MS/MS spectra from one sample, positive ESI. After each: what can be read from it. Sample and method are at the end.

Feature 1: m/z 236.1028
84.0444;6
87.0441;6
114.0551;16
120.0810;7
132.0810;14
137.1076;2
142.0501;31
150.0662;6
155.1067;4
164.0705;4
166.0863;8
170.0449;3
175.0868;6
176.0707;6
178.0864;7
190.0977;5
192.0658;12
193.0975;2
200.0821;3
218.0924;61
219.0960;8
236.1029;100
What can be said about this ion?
C11H14N3O3+; most likely C11H13N3O3 as [M+H]+. No structure assigned. Confidence 0.72. tR 1.1 min.
Candidates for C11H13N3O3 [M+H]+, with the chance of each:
  4-[(2-oxo-1,3-dihydrobenzimidazol-5-yl)amino]butanoic acid, O=C(O)CCCNc1ccc2[nH]c(=O)[nH]c2c1 0.17
  not listed 0.83
Assigned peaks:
  84.0444 C4H6NO+
  87.0441 C4H7O2+
  114.0551 C5H8NO2+
  120.0810 C8H10N+
  132.0810 C9H10N+
  142.0501 C6H8NO3+ (C5H6N2 lost)
  150.0662 C7H8N3O+ (C4H6O2 lost)
  164.0705 C9H10NO2+ (C2H4N2O lost)
  166.0863 C9H12NO2+ (C2H2N2O lost)
  175.0868 C10H11N2O+ (CH3NO2 lost)
  176.0707 C10H10NO2+ (CH4N2O lost)
  178.0864 C10H12NO2+ (CH2N2O lost)
  190.0977 C10H12N3O+ (CH2O2 lost)
  192.0658 C10H10NO3+ (CH4N2 lost)
  200.0821 C11H10N3O+ (2 H2O lost)
  218.0924 C11H12N3O2+ (H2O lost)
  236.1029 C11H14N3O3+ (precursor)

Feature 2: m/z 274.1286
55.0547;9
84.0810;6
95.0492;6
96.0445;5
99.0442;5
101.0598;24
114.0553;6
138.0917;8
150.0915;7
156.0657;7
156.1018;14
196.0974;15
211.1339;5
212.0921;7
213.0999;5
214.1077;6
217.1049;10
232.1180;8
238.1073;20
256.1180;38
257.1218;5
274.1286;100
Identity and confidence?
Composition C12H20NO6+; not identified further. Confidence 0.99. tR 1.1 min.
Assigned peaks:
  55.0547 C4H7+
  84.0810 C5H10N+
  95.0492 C6H7O+
  96.0445 C5H6NO+
  99.0442 C5H7O2+
  101.0598 C5H9O2+
  114.0553 C5H8NO2+
  138.0917 C8H12NO+
  150.0915 C9H12NO+
  156.0657 C7H10NO3+
  156.1018 C8H14NO2+
  196.0974 C10H14NO3+ (C2H6O3 lost)
  212.0921 C10H14NO4+ (C2H6O2 lost)
  213.0999 C10H15NO4+•
  214.1077 C10H16NO4+ (C2H4O2 lost)
  232.1180 C10H18NO5+ (C2H2O lost)
  238.1073 C12H16NO4+ (2 H2O lost)
  256.1180 C12H18NO5+ (H2O lost)
  274.1286 C12H20NO6+ (precursor)

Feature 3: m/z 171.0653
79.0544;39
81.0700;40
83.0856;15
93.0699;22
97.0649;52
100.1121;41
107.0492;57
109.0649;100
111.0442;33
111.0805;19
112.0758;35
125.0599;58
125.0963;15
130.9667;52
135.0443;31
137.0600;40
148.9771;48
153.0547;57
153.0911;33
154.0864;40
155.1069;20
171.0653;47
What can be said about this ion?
Composition C8H11O4+; not identified further. Confidence 1.00. tR 1.1 min.
Assigned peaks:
  79.0544 C6H7+ (C2H4O4 lost)
  81.0700 C6H9+ (C2H2O4 lost)
  83.0856 C6H11+ (C2O4 lost)
  93.0699 C7H9+ (CH2O4 lost)
  97.0649 C6H9O+ (C2H2O3 lost)
  107.0492 C7H7O+ (CH2O2 + H2O lost)
  109.0649 C7H9O+ (CH2O3 lost)
  111.0442 C6H7O2+ (C2H4O2 lost)
  125.0599 C7H9O2+ (CH2O2 lost)
  135.0443 C8H7O2+ (2 H2O lost)
  153.0547 C8H9O3+ (H2O lost)
  171.0653 C8H11O4+ (precursor)

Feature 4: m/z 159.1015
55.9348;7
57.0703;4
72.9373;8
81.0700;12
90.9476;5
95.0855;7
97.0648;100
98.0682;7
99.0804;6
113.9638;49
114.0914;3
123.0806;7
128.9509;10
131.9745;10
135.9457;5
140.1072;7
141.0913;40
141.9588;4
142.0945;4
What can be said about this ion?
C8H15O3+; most likely C8H14O3 as [M+H]+. No structure assigned. Confidence 0.95. tR 1.1 min.
Assigned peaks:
  81.0700 C6H9+ (C2H6O3 lost)
  95.0855 C7H11+ (CH2O2 + H2O lost)
  97.0648 C6H9O+ (C2H6O2 lost)
  99.0804 C6H11O+ (C2H4O2 lost)
  123.0806 C8H11O+ (2 H2O lost)
  141.0913 C8H13O2+ (H2O lost)

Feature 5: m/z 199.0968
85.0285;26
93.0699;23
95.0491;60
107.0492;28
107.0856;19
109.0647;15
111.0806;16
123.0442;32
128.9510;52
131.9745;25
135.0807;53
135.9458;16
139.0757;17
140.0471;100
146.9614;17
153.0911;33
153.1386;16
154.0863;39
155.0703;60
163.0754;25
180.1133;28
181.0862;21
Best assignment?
Precursor ion composition C10H15O4+; no structure assigned. tR 1.1 min.
Assigned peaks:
  85.0285 C4H5O2+
  93.0699 C7H9+
  95.0491 C6H7O+
  107.0492 C7H7O+ (C3H8O3 lost)
  107.0856 C8H11+ (C2H4O4 lost)
  109.0647 C7H9O+ (C3H6O3 lost)
  111.0806 C7H11O+ (C3H4O3 lost)
  123.0442 C7H7O2+ (C3H8O2 lost)
  135.0807 C9H11O+ (CH2O2 + H2O lost)
  139.0757 C8H11O2+ (C2H4O2 lost)
  140.0471 C7H8O3+•
  153.0911 C9H13O2+ (CH2O2 lost)
  155.0703 C8H11O3+ (C2H4O lost)
  163.0754 C10H11O2+ (2 H2O lost)
  181.0862 C10H13O3+ (H2O lost)

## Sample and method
Organism: Homo sapiens
MS platform: Q Exactive
Study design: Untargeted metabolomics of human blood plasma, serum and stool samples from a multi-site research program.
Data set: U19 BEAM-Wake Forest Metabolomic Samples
Tags: Serum, Plasma, Fecal
Repository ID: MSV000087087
